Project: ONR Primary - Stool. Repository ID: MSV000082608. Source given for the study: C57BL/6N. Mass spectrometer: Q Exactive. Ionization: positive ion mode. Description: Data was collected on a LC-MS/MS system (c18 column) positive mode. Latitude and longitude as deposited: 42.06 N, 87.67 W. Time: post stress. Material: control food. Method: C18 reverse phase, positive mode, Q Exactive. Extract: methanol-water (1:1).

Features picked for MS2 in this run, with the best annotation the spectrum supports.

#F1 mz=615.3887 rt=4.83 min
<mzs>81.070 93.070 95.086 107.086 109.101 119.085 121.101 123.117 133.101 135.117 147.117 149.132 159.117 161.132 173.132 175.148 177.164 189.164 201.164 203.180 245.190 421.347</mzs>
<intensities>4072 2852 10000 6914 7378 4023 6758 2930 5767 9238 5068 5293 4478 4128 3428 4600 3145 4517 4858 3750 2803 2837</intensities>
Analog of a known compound (CC(=O)OCC1(C)C(OC(C)=O)CCC2(C)CC3CCC4C(=CC(=O)C5C(C)(C)C(OC(C)=O)CCC45C)CC3(C)CC21); mass difference +15.9949, +O. So [M+H]+ of C36H54O8. Most simply an extra oxygen (hydroxylated or oxidized form), position undetermined.
Assigned peaks: m/z 81.070 C6H9+; m/z 93.070 C7H9+; m/z 95.086 C7H11+; m/z 107.086 C8H11+; m/z 109.101 C8H13+; m/z 119.085 C9H11+; m/z 121.101 C9H13+; m/z 123.117 C9H15+; m/z 133.101 C10H13+; m/z 135.117 C10H15+; m/z 147.117 C11H15+; m/z 149.132 C11H17+; m/z 159.117 C12H15+; m/z 161.132 C12H17+; m/z 173.132 C13H17+; m/z 175.148 C13H19+; m/z 177.164 C13H21+; m/z 189.164 C14H21+; m/z 201.164 C15H21+; m/z 203.180 C15H23+; m/z 245.190 C17H25O+; m/z 421.347 C30H45O+

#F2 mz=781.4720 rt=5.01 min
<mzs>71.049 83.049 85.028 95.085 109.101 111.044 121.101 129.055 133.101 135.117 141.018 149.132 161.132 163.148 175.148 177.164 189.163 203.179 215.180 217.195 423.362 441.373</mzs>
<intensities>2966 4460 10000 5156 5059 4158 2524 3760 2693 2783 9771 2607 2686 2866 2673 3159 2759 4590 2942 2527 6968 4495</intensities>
Likely formula C42H68O13 ([M+H]+, ion C42H69O13+).
Assigned peaks: m/z 71.049 C4H7O+; m/z 83.049 C5H7O+; m/z 85.028 C4H5O2+; m/z 95.085 C7H11+; m/z 109.101 C8H13+; m/z 111.044 C6H7O2+; m/z 121.101 C9H13+; m/z 129.055 C6H9O3+; m/z 133.101 C10H13+; m/z 135.117 C10H15+; m/z 141.018 C6H5O4+; m/z 149.132 C11H17+; m/z 161.132 C12H17+; m/z 163.148 C12H19+; m/z 175.148 C13H19+; m/z 177.164 C13H21+; m/z 189.163 C14H21+; m/z 203.179 C15H23+; m/z 215.180 C16H23+; m/z 217.195 C16H25+; m/z 423.362 C30H47O+; m/z 441.373 C30H49O2+

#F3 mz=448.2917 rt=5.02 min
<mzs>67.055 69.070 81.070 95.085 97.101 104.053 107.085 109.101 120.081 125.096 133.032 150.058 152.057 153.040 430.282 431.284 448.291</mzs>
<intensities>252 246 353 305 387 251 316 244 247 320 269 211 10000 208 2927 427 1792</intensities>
Likely formula C23H37N5O4 ([M+H]+, ion C23H38N5O4+).
Structure candidates for C23H37N5O4 [M+H]+, most likely first: 18% O=C(O)CCCCCCCCCCCCCCCCC(=O)Nc1nc2[nH]cnc2c(=O)[nH]1 (in silico); 82% none of these
Assigned peaks: m/z 152.057 C5H6N5O+; m/z 430.282 C23H36N5O3+; m/z 448.291 C23H38N5O4+ (precursor)

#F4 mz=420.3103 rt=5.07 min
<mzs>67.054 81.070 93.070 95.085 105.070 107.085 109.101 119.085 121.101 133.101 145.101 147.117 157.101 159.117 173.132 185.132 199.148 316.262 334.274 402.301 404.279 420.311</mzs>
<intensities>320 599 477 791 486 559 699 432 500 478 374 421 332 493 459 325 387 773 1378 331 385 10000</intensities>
The ion is C25H42NO4+.
Assigned peaks: m/z 67.054 C5H7+; m/z 81.070 C6H9+; m/z 93.070 C7H9+; m/z 95.085 C7H11+; m/z 105.070 C8H9+; m/z 107.085 C8H11+; m/z 109.101 C8H13+; m/z 119.085 C9H11+; m/z 121.101 C9H13+; m/z 133.101 C10H13+; m/z 145.101 C11H13+; m/z 147.117 C11H15+; m/z 157.101 C12H13+; m/z 159.117 C12H15+; m/z 173.132 C13H17+; m/z 185.132 C14H17+; m/z 199.148 C15H19+; m/z 334.274 C21H36NO2+; m/z 402.301 C25H40NO3+; m/z 404.279 C24H38NO4+; m/z 420.311 C25H42NO4+ (precursor)

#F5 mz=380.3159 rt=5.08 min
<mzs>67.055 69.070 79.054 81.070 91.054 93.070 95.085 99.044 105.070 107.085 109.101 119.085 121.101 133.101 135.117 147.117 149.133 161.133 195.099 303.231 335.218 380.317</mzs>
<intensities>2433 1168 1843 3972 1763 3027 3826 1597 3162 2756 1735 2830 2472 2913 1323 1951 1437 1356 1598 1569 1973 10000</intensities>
The ion is C23H42NO3+.
Assigned peaks: m/z 67.055 C5H7+; m/z 69.070 C5H9+; m/z 79.054 C6H7+; m/z 81.070 C6H9+; m/z 91.054 C7H7+; m/z 93.070 C7H9+; m/z 95.085 C7H11+; m/z 99.044 C5H7O2+; m/z 105.070 C8H9+; m/z 107.085 C8H11+; m/z 109.101 C8H13+; m/z 119.085 C9H11+; m/z 121.101 C9H13+; m/z 133.101 C10H13+; m/z 135.117 C10H15+; m/z 147.117 C11H15+; m/z 149.133 C11H17+; m/z 161.133 C12H17+; m/z 303.231 C20H31O2+; m/z 380.317 C23H42NO3+ (precursor)

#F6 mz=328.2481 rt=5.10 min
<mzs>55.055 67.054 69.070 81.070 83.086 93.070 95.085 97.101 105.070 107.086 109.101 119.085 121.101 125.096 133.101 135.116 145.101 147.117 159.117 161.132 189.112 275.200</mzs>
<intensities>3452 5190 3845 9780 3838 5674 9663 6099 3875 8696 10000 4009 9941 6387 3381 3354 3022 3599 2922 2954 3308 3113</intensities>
The ion is C18H34NO4+.
Assigned peaks: m/z 55.055 C4H7+; m/z 67.054 C5H7+; m/z 69.070 C5H9+; m/z 81.070 C6H9+; m/z 83.086 C6H11+; m/z 93.070 C7H9+; m/z 95.085 C7H11+; m/z 97.101 C7H13+; m/z 105.070 C8H9+; m/z 107.086 C8H11+; m/z 109.101 C8H13+; m/z 119.085 C9H11+; m/z 121.101 C9H13+; m/z 125.096 C8H13O+; m/z 133.101 C10H13+; m/z 135.116 C10H15+; m/z 145.101 C11H13+; m/z 147.117 C11H15+; m/z 159.117 C12H15+; m/z 161.132 C12H17+; m/z 189.112 C9H17O4+; m/z 275.200 C18H27O2+

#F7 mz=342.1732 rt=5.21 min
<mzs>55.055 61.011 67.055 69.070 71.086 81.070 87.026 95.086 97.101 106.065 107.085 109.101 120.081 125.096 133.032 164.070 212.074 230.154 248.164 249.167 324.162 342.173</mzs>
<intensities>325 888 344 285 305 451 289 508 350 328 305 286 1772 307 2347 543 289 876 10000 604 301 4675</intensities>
Best ion formula, uncertain: C17H28NO4S+.
Assigned peaks: m/z 61.011 C2H5S+; m/z 81.070 C6H9+; m/z 95.086 C7H11+; m/z 120.081 C8H10N+; m/z 133.032 C5H9O2S+; m/z 164.070 C9H10NO2+; m/z 230.154 C15H20NO+; m/z 248.164 C15H22NO2+; m/z 342.173 C17H28NO4S+ (precursor)

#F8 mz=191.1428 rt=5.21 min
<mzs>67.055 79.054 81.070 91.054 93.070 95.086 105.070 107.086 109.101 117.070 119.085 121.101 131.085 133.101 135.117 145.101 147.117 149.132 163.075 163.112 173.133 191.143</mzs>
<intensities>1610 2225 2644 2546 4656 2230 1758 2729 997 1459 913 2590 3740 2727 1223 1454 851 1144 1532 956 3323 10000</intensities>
Level 3: related to the [M+H-2H2O]+ ion of Dihydrojasmonic Acid, CCCCCC1C(=O)CCC1CC(=O)O, with +CH2 (+14.0157 Da). Ion formula C13H19O+. Suggests one more CH2 (methylated form or homolog). The formula is firmer than the structure.
Assigned peaks: m/z 67.055 C5H7+; m/z 79.054 C6H7+; m/z 81.070 C6H9+; m/z 91.054 C7H7+; m/z 93.070 C7H9+; m/z 95.086 C7H11+; m/z 105.070 C8H9+; m/z 107.086 C8H11+; m/z 109.101 C8H13+; m/z 117.070 C9H9+; m/z 119.085 C9H11+; m/z 121.101 C9H13+; m/z 131.085 C10H11+; m/z 133.101 C10H13+; m/z 135.117 C10H15+; m/z 145.101 C11H13+; m/z 147.117 C11H15+; m/z 149.132 C11H17+; m/z 163.112 C11H15O+; m/z 173.133 C13H17+; m/z 191.143 C13H19O+ (precursor)

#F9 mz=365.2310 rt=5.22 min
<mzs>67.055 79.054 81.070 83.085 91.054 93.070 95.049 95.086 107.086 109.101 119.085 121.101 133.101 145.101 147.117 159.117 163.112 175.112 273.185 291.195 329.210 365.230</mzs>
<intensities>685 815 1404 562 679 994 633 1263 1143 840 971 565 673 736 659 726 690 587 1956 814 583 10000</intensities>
The ion is C21H33O5+.
Assigned peaks: m/z 67.055 C5H7+; m/z 79.054 C6H7+; m/z 81.070 C6H9+; m/z 83.085 C6H11+; m/z 91.054 C7H7+; m/z 93.070 C7H9+; m/z 95.049 C6H7O+; m/z 95.086 C7H11+; m/z 107.086 C8H11+; m/z 109.101 C8H13+; m/z 119.085 C9H11+; m/z 121.101 C9H13+; m/z 133.101 C10H13+; m/z 145.101 C11H13+; m/z 147.117 C11H15+; m/z 159.117 C12H15+; m/z 163.112 C11H15O+; m/z 175.112 C12H15O+; m/z 273.185 C18H25O2+; m/z 291.195 C18H27O3+; m/z 329.210 C21H29O3+; m/z 365.230 C21H33O5+ (precursor)

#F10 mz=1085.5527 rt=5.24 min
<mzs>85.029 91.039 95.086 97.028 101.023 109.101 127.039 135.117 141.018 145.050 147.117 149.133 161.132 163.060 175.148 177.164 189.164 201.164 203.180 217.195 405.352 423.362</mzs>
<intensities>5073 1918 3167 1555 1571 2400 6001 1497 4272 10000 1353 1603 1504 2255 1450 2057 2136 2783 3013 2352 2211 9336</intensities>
The ion is C54H85O22+.
Assigned peaks: m/z 85.029 C4H5O2+; m/z 91.039 C3H7O3+; m/z 95.086 C7H11+; m/z 97.028 C5H5O2+; m/z 101.023 C4H5O3+; m/z 109.101 C8H13+; m/z 127.039 C6H7O3+; m/z 135.117 C10H15+; m/z 141.018 C6H5O4+; m/z 145.050 C6H9O4+; m/z 147.117 C11H15+; m/z 149.133 C11H17+; m/z 161.132 C12H17+; m/z 163.060 C6H11O5+; m/z 175.148 C13H19+; m/z 177.164 C13H21+; m/z 189.164 C14H21+; m/z 201.164 C15H21+; m/z 203.180 C15H23+; m/z 217.195 C16H25+; m/z 405.352 C30H45+; m/z 423.362 C30H47O+

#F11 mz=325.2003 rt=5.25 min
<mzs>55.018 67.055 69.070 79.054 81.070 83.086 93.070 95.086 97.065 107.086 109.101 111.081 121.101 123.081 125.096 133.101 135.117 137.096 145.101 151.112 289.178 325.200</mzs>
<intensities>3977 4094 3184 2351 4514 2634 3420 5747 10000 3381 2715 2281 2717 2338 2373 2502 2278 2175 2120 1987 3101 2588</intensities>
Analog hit: FA 18:3;O2 | [M+H-H2O]+ | delta +31.9898 | +O2. That gives C18H29O5+. Probably two more oxygens; the site is not known. The formula is firmer than the structure.
Assigned peaks: m/z 55.018 C3H3O+; m/z 67.055 C5H7+; m/z 69.070 C5H9+; m/z 79.054 C6H7+; m/z 81.070 C6H9+; m/z 83.086 C6H11+; m/z 93.070 C7H9+; m/z 95.086 C7H11+; m/z 97.065 C6H9O+; m/z 107.086 C8H11+; m/z 109.101 C8H13+; m/z 111.081 C7H11O+; m/z 121.101 C9H13+; m/z 123.081 C8H11O+; m/z 125.096 C8H13O+; m/z 133.101 C10H13+; m/z 135.117 C10H15+; m/z 137.096 C9H13O+; m/z 145.101 C11H13+; m/z 151.112 C10H15O+; m/z 325.200 C18H29O5+ (precursor)

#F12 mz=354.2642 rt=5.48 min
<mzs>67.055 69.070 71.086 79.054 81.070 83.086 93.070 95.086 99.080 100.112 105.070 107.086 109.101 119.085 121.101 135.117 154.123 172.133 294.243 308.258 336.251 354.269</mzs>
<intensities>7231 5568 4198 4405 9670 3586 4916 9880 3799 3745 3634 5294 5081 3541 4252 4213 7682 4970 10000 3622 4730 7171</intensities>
Unassigned.

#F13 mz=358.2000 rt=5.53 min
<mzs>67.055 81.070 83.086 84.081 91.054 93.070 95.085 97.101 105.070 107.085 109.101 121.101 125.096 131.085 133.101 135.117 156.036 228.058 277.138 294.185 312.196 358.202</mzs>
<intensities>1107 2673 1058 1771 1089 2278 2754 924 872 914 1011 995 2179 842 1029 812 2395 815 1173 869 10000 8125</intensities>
The ion is C21H28NO4+.
Assigned peaks: m/z 67.055 C5H7+; m/z 81.070 C6H9+; m/z 83.086 C6H11+; m/z 84.081 C5H10N+; m/z 91.054 C7H7+; m/z 93.070 C7H9+; m/z 95.085 C7H11+; m/z 97.101 C7H13+; m/z 105.070 C8H9+; m/z 107.085 C8H11+; m/z 109.101 C8H13+; m/z 121.101 C9H13+; m/z 125.096 C8H13O+; m/z 131.085 C10H11+; m/z 133.101 C10H13+; m/z 135.117 C10H15+; m/z 294.185 C20H24NO+; m/z 312.196 C20H26NO2+; m/z 358.202 C21H28NO4+ (precursor)

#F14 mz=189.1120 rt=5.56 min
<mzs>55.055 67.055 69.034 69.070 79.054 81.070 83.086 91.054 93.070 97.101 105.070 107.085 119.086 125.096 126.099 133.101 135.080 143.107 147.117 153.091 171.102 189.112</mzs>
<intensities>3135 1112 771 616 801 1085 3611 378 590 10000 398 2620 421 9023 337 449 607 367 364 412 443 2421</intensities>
Putatively Azelaic acid (C9H16O4, [M+H]+): O=C(O)CCCCCCCC(=O)O Stereochemistry is not determined. Compound class: Lipids and lipid-like molecules / Fatty Acyls.
Assigned peaks: m/z 55.055 C4H7+; m/z 67.055 C5H7+; m/z 69.034 C4H5O+; m/z 69.070 C5H9+; m/z 79.054 C6H7+; m/z 81.070 C6H9+; m/z 83.086 C6H11+; m/z 91.054 C7H7+; m/z 93.070 C7H9+; m/z 97.101 C7H13+; m/z 107.085 C8H11+; m/z 125.096 C8H13O+; m/z 135.080 C9H11O+; m/z 143.107 C8H15O2+; m/z 153.091 C9H13O2+; m/z 171.102 C9H15O3+; m/z 189.112 C9H17O4+ (precursor)

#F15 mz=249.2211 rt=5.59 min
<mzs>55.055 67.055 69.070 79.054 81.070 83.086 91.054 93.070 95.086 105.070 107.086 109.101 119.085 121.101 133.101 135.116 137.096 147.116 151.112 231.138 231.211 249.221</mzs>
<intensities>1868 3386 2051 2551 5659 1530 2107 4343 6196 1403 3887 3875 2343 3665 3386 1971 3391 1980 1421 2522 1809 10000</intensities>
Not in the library, but it fragments like b-Caryophyllene oxide (C=C1CCC2OC2(C)CCC2C1CC2(C)C) offset by +28.0313 = +C2H4. Formula C17H28O, [M+H]+. The formula is firmer than the structure.
Assigned peaks: m/z 55.055 C4H7+; m/z 67.055 C5H7+; m/z 69.070 C5H9+; m/z 79.054 C6H7+; m/z 81.070 C6H9+; m/z 83.086 C6H11+; m/z 91.054 C7H7+; m/z 93.070 C7H9+; m/z 95.086 C7H11+; m/z 105.070 C8H9+; m/z 107.086 C8H11+; m/z 109.101 C8H13+; m/z 119.085 C9H11+; m/z 121.101 C9H13+; m/z 133.101 C10H13+; m/z 135.116 C10H15+; m/z 137.096 C9H13O+; m/z 147.116 C11H15+; m/z 151.112 C10H15O+; m/z 231.211 C17H27+; m/z 249.221 C17H29O+ (precursor)

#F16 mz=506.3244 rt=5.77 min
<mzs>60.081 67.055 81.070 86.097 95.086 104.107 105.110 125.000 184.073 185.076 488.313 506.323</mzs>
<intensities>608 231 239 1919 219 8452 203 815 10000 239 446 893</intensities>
[M+H]+ of LPC 17:2, C25H48NO7P (rule-based lipid annotation). The chain is known only by its carbons and double bonds.
Assigned peaks: m/z 60.081 C3H10N+; m/z 86.097 C5H12N+; m/z 104.107 C5H14NO+; m/z 125.000 C2H6O4P+; m/z 184.073 C5H15NO4P+; m/z 488.313 C25H47NO6P+; m/z 506.323 C25H49NO7P+ (precursor)

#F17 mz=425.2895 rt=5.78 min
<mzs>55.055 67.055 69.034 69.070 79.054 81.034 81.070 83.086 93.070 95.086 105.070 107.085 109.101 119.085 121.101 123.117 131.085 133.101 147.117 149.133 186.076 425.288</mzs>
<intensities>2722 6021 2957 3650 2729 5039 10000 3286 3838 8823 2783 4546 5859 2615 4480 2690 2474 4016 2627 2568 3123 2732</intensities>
Level 4: C24H41O6+.
Assigned peaks: m/z 55.055 C4H7+; m/z 67.055 C5H7+; m/z 69.034 C4H5O+; m/z 69.070 C5H9+; m/z 79.054 C6H7+; m/z 81.034 C5H5O+; m/z 81.070 C6H9+; m/z 83.086 C6H11+; m/z 93.070 C7H9+; m/z 95.086 C7H11+; m/z 105.070 C8H9+; m/z 107.085 C8H11+; m/z 109.101 C8H13+; m/z 119.085 C9H11+; m/z 121.101 C9H13+; m/z 123.117 C9H15+; m/z 131.085 C10H11+; m/z 133.101 C10H13+; m/z 147.117 C11H15+; m/z 149.133 C11H17+; m/z 425.288 C24H41O6+ (precursor)

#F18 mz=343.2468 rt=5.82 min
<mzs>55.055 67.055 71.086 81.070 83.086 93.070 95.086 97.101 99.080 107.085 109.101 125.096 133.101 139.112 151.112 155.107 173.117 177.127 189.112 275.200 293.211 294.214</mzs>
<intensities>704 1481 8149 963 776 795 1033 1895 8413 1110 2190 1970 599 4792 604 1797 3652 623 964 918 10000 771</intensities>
Likely formula C19H34O5 ([M+H]+, ion C19H35O5+). Likely class: Fatty Acyls.
Assigned peaks: m/z 55.055 C4H7+; m/z 67.055 C5H7+; m/z 71.086 C5H11+; m/z 81.070 C6H9+; m/z 83.086 C6H11+; m/z 93.070 C7H9+; m/z 95.086 C7H11+; m/z 97.101 C7H13+; m/z 99.080 C6H11O+; m/z 107.085 C8H11+; m/z 109.101 C8H13+; m/z 125.096 C8H13O+; m/z 133.101 C10H13+; m/z 139.112 C9H15O+; m/z 151.112 C10H15O+; m/z 155.107 C9H15O2+; m/z 173.117 C9H17O3+; m/z 177.127 C12H17O+; m/z 189.112 C9H17O4+; m/z 275.200 C18H27O2+; m/z 293.211 C18H29O3+

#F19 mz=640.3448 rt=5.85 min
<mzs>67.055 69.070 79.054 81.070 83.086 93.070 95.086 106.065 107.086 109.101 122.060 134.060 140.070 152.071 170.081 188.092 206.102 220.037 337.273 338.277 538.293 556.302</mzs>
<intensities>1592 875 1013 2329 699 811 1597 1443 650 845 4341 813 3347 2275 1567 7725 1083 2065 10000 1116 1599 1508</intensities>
Likely formula C29H54NO12P ([M+H]+, ion C29H55NO12P+).
Structure candidates for C29H54NO12P [M+H]+, most likely first: 39% CCCCCC=CCC=CCCCCCCCC(=O)OCC(O)COP(=O)(O)OCCNCC1(O)OCC(O)C(O)C1O; 27% CCCCCC=CCC=CCCCCCCCC(=O)OC(CO)COP(=O)(O)OCCNCC1(O)OCC(O)C(O)C1O; 6% Hexosyl LPE 18:2, CCCCCC=CCC=CCCCCCCCC(=O)OC(CO)COP(=O)(O)OCCNC1OC(CO)C(O)C(O)C1O; 28% none of these
Assigned peaks: m/z 67.055 C5H7+; m/z 69.070 C5H9+; m/z 79.054 C6H7+; m/z 81.070 C6H9+; m/z 83.086 C6H11+; m/z 93.070 C7H9+; m/z 95.086 C7H11+; m/z 106.065 C7H8N+; m/z 107.086 C8H11+; m/z 109.101 C8H13+; m/z 122.060 C7H8NO+; m/z 134.060 C8H8NO+; m/z 140.070 C7H10NO2+; m/z 152.071 C8H10NO2+; m/z 170.081 C8H12NO3+; m/z 188.092 C8H14NO4+; m/z 206.102 C8H16NO5+; m/z 220.037 C7H11NO5P+; m/z 337.273 C21H37O3+; m/z 538.293 C28H45NO7P+; m/z 556.302 C28H47NO8P+

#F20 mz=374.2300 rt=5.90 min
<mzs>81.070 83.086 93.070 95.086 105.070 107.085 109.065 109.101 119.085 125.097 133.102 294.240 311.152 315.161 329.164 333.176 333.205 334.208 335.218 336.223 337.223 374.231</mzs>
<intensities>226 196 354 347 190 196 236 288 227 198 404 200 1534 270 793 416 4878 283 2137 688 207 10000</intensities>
The ion is C20H33NNaO4+. This ion alone may not settle the call.
Assigned peaks: m/z 81.070 C6H9+; m/z 83.086 C6H11+; m/z 93.070 C7H9+; m/z 95.086 C7H11+; m/z 107.085 C8H11+; m/z 109.065 C7H9O+; m/z 109.101 C8H13+; m/z 119.085 C9H11+; m/z 125.097 C8H13O+; m/z 133.102 C10H13+; m/z 333.205 C20H29O4+; m/z 335.218 C18H32NaO4+; m/z 374.231 C20H33NNaO4+ (precursor)

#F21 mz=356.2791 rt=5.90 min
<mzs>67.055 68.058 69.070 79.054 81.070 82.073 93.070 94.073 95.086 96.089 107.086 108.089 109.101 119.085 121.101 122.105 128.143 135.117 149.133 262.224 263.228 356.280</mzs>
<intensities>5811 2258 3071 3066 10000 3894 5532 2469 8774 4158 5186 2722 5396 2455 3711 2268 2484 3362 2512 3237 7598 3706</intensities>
The ion is C20H38NO4+.
Assigned peaks: m/z 67.055 C5H7+; m/z 69.070 C5H9+; m/z 79.054 C6H7+; m/z 81.070 C6H9+; m/z 93.070 C7H9+; m/z 95.086 C7H11+; m/z 107.086 C8H11+; m/z 109.101 C8H13+; m/z 119.085 C9H11+; m/z 121.101 C9H13+; m/z 135.117 C10H15+; m/z 149.133 C11H17+; m/z 356.280 C20H38NO4+ (precursor)

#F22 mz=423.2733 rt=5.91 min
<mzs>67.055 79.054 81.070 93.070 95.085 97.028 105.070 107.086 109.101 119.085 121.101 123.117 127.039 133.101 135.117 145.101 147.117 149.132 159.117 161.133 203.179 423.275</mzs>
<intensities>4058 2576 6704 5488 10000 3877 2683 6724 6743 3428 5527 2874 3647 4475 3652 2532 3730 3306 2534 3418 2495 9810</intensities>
The ion is C24H39O6+.
Assigned peaks: m/z 67.055 C5H7+; m/z 79.054 C6H7+; m/z 81.070 C6H9+; m/z 93.070 C7H9+; m/z 95.085 C7H11+; m/z 97.028 C5H5O2+; m/z 105.070 C8H9+; m/z 107.086 C8H11+; m/z 109.101 C8H13+; m/z 119.085 C9H11+; m/z 121.101 C9H13+; m/z 123.117 C9H15+; m/z 127.039 C6H7O3+; m/z 133.101 C10H13+; m/z 135.117 C10H15+; m/z 145.101 C11H13+; m/z 147.117 C11H15+; m/z 149.132 C11H17+; m/z 159.117 C12H15+; m/z 161.133 C12H17+; m/z 203.179 C15H23+; m/z 423.275 C24H39O6+ (precursor)

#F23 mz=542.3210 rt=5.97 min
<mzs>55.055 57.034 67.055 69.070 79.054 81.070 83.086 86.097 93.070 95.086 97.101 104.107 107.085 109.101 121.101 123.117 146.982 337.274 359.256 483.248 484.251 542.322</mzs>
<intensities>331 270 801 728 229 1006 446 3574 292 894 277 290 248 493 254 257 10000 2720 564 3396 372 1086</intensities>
The ion is C26H50NNaO7P+. Likely class: Glycerophospholipids.
Assigned peaks: m/z 67.055 C5H7+; m/z 69.070 C5H9+; m/z 81.070 C6H9+; m/z 83.086 C6H11+; m/z 86.097 C5H12N+; m/z 95.086 C7H11+; m/z 109.101 C8H13+; m/z 146.982 C2H5NaO4P+; m/z 337.274 C21H37O3+; m/z 359.256 C21H36NaO3+; m/z 483.248 C23H41NaO7P+; m/z 542.322 C26H50NNaO7P+ (precursor)

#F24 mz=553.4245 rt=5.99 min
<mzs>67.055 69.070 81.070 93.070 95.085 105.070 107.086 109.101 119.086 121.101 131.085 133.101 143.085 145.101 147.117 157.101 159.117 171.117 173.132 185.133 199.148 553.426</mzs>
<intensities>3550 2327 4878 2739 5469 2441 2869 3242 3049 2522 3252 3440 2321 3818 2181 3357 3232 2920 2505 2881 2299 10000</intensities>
Best ion formula, uncertain: C36H57O4+.
Assigned peaks: m/z 67.055 C5H7+; m/z 69.070 C5H9+; m/z 81.070 C6H9+; m/z 93.070 C7H9+; m/z 95.085 C7H11+; m/z 105.070 C8H9+; m/z 107.086 C8H11+; m/z 109.101 C8H13+; m/z 119.086 C9H11+; m/z 121.101 C9H13+; m/z 131.085 C10H11+; m/z 133.101 C10H13+; m/z 143.085 C11H11+; m/z 145.101 C11H13+; m/z 147.117 C11H15+; m/z 157.101 C12H13+; m/z 159.117 C12H15+; m/z 171.117 C13H15+; m/z 173.132 C13H17+; m/z 185.133 C14H17+; m/z 199.148 C15H19+; m/z 553.426 C36H57O4+ (precursor)

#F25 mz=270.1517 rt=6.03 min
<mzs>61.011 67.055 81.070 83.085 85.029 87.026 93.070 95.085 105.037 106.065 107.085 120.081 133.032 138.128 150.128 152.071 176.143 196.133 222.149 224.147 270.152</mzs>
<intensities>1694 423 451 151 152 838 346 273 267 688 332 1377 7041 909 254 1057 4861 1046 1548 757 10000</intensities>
Likely formula C14H23NO2S ([M+H]+, ion C14H24NO2S+). Likely class: Carboxylic acids and derivatives.
Assigned peaks: m/z 61.011 C2H5S+; m/z 67.055 C5H7+; m/z 81.070 C6H9+; m/z 87.026 C4H7S+; m/z 93.070 C7H9+; m/z 106.065 C7H8N+; m/z 107.085 C8H11+; m/z 120.081 C8H10N+; m/z 133.032 C5H9O2S+; m/z 138.128 C9H16N+; m/z 152.071 C8H10NO2+; m/z 176.143 C12H18N+; m/z 196.133 C11H18NO2+; m/z 222.149 C13H20NO2+; m/z 224.147 C13H22NS+; m/z 270.152 C14H24NO2S+ (precursor)
